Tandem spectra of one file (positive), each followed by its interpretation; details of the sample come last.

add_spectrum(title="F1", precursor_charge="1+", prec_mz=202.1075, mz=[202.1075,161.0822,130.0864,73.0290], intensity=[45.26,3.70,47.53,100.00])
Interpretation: The ion is C9H16NO4+. Class: Carboxylic acids and derivatives. RT = 732 s.
Peak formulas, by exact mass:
202.1075 precursor
130.0864 C6H12NO2+ loss of C3H4O2
73.0290 C3H5O2+

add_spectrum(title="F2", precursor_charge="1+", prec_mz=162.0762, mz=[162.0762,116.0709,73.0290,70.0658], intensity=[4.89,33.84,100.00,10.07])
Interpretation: The ion is C6H12NO4+. RT = 733 s.
Peak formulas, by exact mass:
162.0762 precursor
116.0709 C5H10NO2+ loss of CH2O2
73.0290 C3H5O2+ loss of C3H7NO2
70.0658 C4H8N+ loss of C2H4O4

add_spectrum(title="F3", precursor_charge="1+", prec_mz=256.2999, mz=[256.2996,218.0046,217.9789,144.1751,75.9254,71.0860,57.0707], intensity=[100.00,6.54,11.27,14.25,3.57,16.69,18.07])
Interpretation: The ion is C17H38N+. Class: Organonitrogen compounds. RT = 733 s.
Peak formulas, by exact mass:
256.2996 precursor
144.1751 C9H22N+
71.0860 C5H11+
57.0707 C4H9+

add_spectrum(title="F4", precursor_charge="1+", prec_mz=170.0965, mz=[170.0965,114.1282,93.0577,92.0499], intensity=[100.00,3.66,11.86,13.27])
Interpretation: The ion is C12H12N+. RT = 735 s.
Peak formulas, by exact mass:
170.0965 precursor
93.0577 C6H7N+•
92.0499 C6H6N+ loss of C6H6

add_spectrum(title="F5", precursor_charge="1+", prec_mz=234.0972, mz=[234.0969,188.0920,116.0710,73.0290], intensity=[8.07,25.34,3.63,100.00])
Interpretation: The ion is C9H16NO6+. Class: Carboxylic acids and derivatives. RT = 736 s.
Peak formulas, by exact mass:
234.0969 precursor
188.0920 C8H14NO4+ loss of CH2O2
73.0290 C3H5O2+
Structure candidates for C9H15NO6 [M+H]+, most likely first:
2-[bis(2-formyloxyethyl)amino]ethyl formate, O=COCCN(CCOC=O)CCOC=O 0.42
3-[bis(2-formyloxyethyl)amino]propanoic acid, O=COCCN(CCOC=O)CCC(=O)O 0.05
3-[bis(2-carboxyethyl)amino]propanoic acid, O=C(O)CCN(CCC(=O)O)CCC(=O)O 0.04
other 0.49

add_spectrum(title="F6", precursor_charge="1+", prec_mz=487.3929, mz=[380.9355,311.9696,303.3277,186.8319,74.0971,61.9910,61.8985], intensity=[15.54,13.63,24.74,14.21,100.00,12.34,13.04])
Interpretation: No annotation. RT = 736 s

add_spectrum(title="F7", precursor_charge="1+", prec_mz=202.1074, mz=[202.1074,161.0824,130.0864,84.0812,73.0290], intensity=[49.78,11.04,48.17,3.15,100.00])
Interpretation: The ion is C9H16NO4+. Class: Carboxylic acids and derivatives. RT = 737 s.
Peak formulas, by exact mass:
202.1074 precursor
130.0864 C6H12NO2+ loss of C3H4O2
73.0290 C3H5O2+

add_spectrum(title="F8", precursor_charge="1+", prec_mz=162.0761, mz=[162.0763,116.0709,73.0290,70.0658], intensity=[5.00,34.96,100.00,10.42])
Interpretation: The ion is C6H12NO4+. RT = 738 s.
Peak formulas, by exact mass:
162.0763 precursor
116.0709 C5H10NO2+ loss of CH2O2
73.0290 C3H5O2+ loss of C3H7NO2
70.0658 C4H8N+ loss of C2H4O4

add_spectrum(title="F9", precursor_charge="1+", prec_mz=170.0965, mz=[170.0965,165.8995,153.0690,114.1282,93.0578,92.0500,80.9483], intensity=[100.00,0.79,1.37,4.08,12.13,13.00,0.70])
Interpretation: The ion is C12H12N+. RT = 741 s.
Peak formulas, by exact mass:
170.0965 precursor
93.0578 C6H7N+•
92.0500 C6H6N+ loss of C6H6

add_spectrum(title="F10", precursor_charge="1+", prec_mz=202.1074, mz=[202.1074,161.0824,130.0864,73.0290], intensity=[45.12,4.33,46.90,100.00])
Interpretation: The ion is C9H16NO4+. RT = 743 s.
Peak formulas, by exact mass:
202.1074 precursor
130.0864 C6H12NO2+ loss of C3H4O2
73.0290 C3H5O2+

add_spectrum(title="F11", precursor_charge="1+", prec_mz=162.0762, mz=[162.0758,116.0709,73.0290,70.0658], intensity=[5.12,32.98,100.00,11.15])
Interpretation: The ion is C6H12NO4+. RT = 744 s.
Peak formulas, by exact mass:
162.0758 precursor
116.0709 C5H10NO2+ loss of CH2O2
73.0290 C3H5O2+ loss of C3H7NO2
70.0658 C4H8N+ loss of C2H4O4

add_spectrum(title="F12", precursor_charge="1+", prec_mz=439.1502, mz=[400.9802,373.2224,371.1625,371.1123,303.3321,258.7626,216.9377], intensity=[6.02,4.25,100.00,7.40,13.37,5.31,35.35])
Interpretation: No annotation. RT = 744 s

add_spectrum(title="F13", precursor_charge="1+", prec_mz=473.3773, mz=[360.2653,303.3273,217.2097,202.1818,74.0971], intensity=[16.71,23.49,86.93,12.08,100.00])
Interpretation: No confident match or formula. RT = 744 s

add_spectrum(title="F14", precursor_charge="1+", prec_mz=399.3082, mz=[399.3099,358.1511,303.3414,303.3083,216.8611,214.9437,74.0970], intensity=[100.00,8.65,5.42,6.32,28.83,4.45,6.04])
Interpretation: Unassigned. RT = 745 s

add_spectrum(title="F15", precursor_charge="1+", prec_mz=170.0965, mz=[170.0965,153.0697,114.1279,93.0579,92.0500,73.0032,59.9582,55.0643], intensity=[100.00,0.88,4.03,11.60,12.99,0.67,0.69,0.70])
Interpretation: The ion is C12H12N+. RT = 746 s.
Peak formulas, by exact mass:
170.0965 precursor
153.0697 C12H9+ loss of NH3
93.0579 C6H7N+•
92.0500 C6H6N+ loss of C6H6

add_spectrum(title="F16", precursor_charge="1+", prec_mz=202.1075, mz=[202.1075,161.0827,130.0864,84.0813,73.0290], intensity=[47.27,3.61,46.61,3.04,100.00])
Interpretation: The ion is C9H16NO4+. RT = 748 s.
Peak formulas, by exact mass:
202.1075 precursor
130.0864 C6H12NO2+ loss of C3H4O2
73.0290 C3H5O2+

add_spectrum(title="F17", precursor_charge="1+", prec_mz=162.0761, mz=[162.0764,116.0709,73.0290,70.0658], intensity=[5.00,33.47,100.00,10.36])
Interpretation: The ion is C6H12NO4+. RT = 749 s.
Peak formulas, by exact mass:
162.0764 precursor
116.0709 C5H10NO2+ loss of CH2O2
73.0290 C3H5O2+ loss of C3H7NO2
70.0658 C4H8N+ loss of C2H4O4

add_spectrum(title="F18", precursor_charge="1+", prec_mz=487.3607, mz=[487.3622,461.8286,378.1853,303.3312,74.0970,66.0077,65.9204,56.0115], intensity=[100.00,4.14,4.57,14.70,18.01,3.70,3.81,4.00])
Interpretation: Unassigned. RT = 750 s

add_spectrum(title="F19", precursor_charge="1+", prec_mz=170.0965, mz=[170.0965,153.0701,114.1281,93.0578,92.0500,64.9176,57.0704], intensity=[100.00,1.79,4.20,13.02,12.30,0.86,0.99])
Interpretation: The ion is C12H12N+. Class: Benzene and substituted derivatives. RT = 751 s.
Peak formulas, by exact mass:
170.0965 precursor
153.0701 C12H9+ loss of NH3
93.0578 C6H7N+•
92.0500 C6H6N+ loss of C6H6

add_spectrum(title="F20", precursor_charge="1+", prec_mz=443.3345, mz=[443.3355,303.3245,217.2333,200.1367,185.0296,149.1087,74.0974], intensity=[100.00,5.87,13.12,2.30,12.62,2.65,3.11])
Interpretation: No annotation. RT = 753 s

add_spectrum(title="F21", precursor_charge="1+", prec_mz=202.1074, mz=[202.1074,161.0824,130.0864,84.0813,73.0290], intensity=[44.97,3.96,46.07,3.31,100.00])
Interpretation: The ion is C9H16NO4+. Class: Carboxylic acids and derivatives. RT = 753 s.
Peak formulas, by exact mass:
202.1074 precursor
130.0864 C6H12NO2+ loss of C3H4O2
73.0290 C3H5O2+

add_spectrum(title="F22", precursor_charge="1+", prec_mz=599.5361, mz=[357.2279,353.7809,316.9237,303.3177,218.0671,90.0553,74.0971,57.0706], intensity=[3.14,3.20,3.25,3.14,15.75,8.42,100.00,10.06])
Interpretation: No confident match or formula. RT = 754 s

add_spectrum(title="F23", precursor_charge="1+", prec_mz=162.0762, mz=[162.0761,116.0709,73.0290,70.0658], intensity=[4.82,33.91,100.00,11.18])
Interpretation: The ion is C6H12NO4+. RT = 754 s.
Peak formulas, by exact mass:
162.0761 precursor
116.0709 C5H10NO2+ loss of CH2O2
73.0290 C3H5O2+ loss of C3H7NO2
70.0658 C4H8N+ loss of C2H4O4

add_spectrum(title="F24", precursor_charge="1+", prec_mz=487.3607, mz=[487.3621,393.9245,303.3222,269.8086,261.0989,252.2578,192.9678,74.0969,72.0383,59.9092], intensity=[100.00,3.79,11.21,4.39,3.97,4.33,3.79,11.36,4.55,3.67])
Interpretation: Unknown. RT = 756 s

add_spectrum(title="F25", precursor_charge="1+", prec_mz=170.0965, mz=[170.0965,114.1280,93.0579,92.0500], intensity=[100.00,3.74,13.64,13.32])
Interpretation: The ion is C12H12N+. RT = 757 s.
Peak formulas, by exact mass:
170.0965 precursor
93.0579 C6H7N+•
92.0500 C6H6N+ loss of C6H6

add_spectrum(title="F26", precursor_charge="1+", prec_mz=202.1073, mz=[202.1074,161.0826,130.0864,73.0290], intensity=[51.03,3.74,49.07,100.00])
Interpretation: The ion is C9H16NO4+. Class: Carboxylic acids and derivatives. RT = 759 s.
Peak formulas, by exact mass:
202.1074 precursor
130.0864 C6H12NO2+ loss of C3H4O2
73.0290 C3H5O2+

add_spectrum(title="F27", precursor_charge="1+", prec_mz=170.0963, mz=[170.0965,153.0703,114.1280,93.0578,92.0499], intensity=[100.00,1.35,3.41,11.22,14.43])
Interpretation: The ion is C12H12N+. Class: Benzene and substituted derivatives. RT = 763 s.
Peak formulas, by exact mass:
170.0965 precursor
153.0703 C12H9+ loss of NH3
93.0578 C6H7N+•
92.0499 C6H6N+ loss of C6H6

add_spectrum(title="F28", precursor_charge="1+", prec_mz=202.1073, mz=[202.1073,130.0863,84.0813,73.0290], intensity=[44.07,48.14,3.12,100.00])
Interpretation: The ion is C9H16NO4+. Class: Carboxylic acids and derivatives. RT = 764 s.
Peak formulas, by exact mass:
202.1073 precursor
130.0863 C6H12NO2+ loss of C3H4O2
73.0290 C3H5O2+

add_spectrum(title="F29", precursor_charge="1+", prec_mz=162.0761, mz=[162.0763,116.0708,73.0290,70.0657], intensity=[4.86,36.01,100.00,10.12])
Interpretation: The ion is C6H12NO4+. RT = 766 s.
Peak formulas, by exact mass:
162.0763 precursor
116.0708 C5H10NO2+ loss of CH2O2
73.0290 C3H5O2+ loss of C3H7NO2
70.0657 C4H8N+ loss of C2H4O4

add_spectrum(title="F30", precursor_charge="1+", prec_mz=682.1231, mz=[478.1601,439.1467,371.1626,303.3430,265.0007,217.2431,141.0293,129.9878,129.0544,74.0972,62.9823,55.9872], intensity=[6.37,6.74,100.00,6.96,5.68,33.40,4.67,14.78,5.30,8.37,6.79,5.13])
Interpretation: Unknown. RT = 766 s

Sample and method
Source given for the study: environmental samples
MS platform: Q Exactive HF
Preparation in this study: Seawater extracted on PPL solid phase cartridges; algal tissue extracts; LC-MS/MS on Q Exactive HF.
Extract: PPL solid phase extraction
Setting: kelp forest site 1
Water position: Mid_water
Material: seawater dissolved organic matter
Dataset: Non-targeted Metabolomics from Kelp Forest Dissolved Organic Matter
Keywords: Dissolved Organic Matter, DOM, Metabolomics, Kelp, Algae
